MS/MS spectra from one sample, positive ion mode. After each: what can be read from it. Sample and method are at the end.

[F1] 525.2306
525.230(100) C24H38NaO11+ precursor
177.164(23) C13H21+
121.102(4)
219.104(4)
195.174(3) C13H23O+
107.085(3) C8H11+
273.119(3)
139.108(3) C7H16NaO+
137.127(3)
178.171(2)
Result: Likely formula C24H38O11 ([M+Na]+, ion C24H38NaO11+). Class: Fatty Acyls. This ion alone may not settle the call. Estimated probability 0.92. Observed at 206 s.

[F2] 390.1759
161.059(100) C10H9O2+
133.064(37) C9H9O+
193.085(28) C11H13O3+
211.098(20) C14H13NO+•
105.069(17) C8H9+
162.064(11)
134.067(7)
147.042(7)
145.050(6) C6H9O4+
167.069(5)
143.057(5)
Result: Ion formula C17H28NO9+; adduct and structure open. Class: Organooxygen compounds. Estimated probability 1.00. Observed at 141 s.

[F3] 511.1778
511.178(100) C22H32NaO12+ precursor
351.123(38) C21H19O5+
317.083(33) C11H18NaO9+
216.073(13)
329.142(8) C12H25O10+
352.125(7)
377.024(6)
321.042(6) C9H14NaO11+
395.029(6)
147.043(6) C9H7O2+
303.050(6)
145.029(5) C9H5O2+
480.179(5)
123.117(5) C9H15+
193.122(5) C12H17O2+
163.045(4)
179.110(4)
Result: Likely formula C22H32O12 ([M+Na]+, ion C22H32NaO12+). Estimated probability 0.95. Observed at 211 s.

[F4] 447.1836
447.184(100) C18H32NaO11+ precursor
285.131(39)
203.052(19) C6H12NaO6+
385.182(7) C17H30NaO8+
223.131(6) C11H20NaO3+
286.133(6)
373.148(5) C17H25O9+
267.119(4) C12H20NaO5+
407.124(2)
185.046(2)
177.007(2)
386.191(2)
268.123(1)
165.052(1)
181.119(1)
239.128(1)
Result: Likely formula C18H32O11 ([M+Na]+, ion C18H32NaO11+). Estimated probability 0.97. Observed at 168 s.

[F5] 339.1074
147.044(100) C9H7O2+
119.049(14) C8H7O+
148.047(10)
177.054(8) C10H9O3+
145.028(5) C9H5O2+
Result: Ion formula C16H19O8+; adduct and structure open. Estimated probability 1.00. Observed at 160 s.

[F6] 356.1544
145.085(100) C7H13O3+
141.018(42) C6H5O4+
163.096(20) C7H15O4+
146.089(10)
71.049(8) C4H7O+
89.059(8) C4H9O2+
147.046(7)
95.011(6) C5H3O2+
113.023(5) C5H5O3+
131.034(4) C5H7O4+
131.002(4)
Result: Likely formula C13H22O10 ([M+NH4]+, ion C13H26NO10+). Estimated probability 0.93. Observed at 75 s.

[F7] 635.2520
635.253(100) C26H44NaO16+ precursor
473.199(28) C20H34NaO11+
411.198(16) C19H32NaO8+
474.200(5)
203.051(3) C6H12NaO6+
311.148(3) C16H23O6+
412.194(3)
249.144(2) C13H22NaO3+
429.144(2)
145.050(2) C6H9O4+
489.168(2)
255.102(2) C16H15O3+
235.135(2)
622.028(2)
411.157(2)
236.135(1)
455.191(1)
475.206(1)
280.106(1)
471.152(1)
129.124(1)
253.145(1)
253.123(1)
413.205(1)
309.103(1)
163.060(1)
217.125(1)
313.122(1)
Result: Likely formula C26H44O16 ([M+Na]+, ion C26H44NaO16+). Estimated probability 0.95. Observed at 185 s.
Ranked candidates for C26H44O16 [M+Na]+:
  13% CC(CC=CCC(C)C(CC(=O)O)OC1OC(CO)C(O)C(O)C1O)C(CC(=O)O)OC1OC(CO)C(O)C(O)C1O
  87% not listed

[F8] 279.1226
156.093(100) C12H12+•
123.080(100) C8H11O+
199.111(74) C14H15O+
171.117(53) C13H15+
135.080(34) C9H11O+
143.085(32) C11H11+
145.101(23) C11H13+
119.085(23) C9H11+
187.111(22) C13H15O+
159.117(19) C12H15+
141.070(18) C11H9+
215.106(18) C14H15O2+
161.096(18) C11H13O+
159.078(16)
184.088(16) C13H12O+•
107.083(15)
131.085(14) C10H11+
95.048(14)
172.089(14) C12H12O+•
105.071(14)
157.098(13)
133.101(12) C10H13+
217.121(11) C14H17O2+
197.096(11)
142.077(11) C11H10+•
174.104(11) C12H14O+•
169.100(11) C13H13+
144.091(11)
Result: Likely formula C15H18O5 ([M+H]+, ion C15H19O5+). Estimated probability 0.90. Observed at 110 s.

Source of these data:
Sample origin: Malus domestica
MS platform: maXis
Sample metadata: material: apple cider; strain: Ribston Pippin
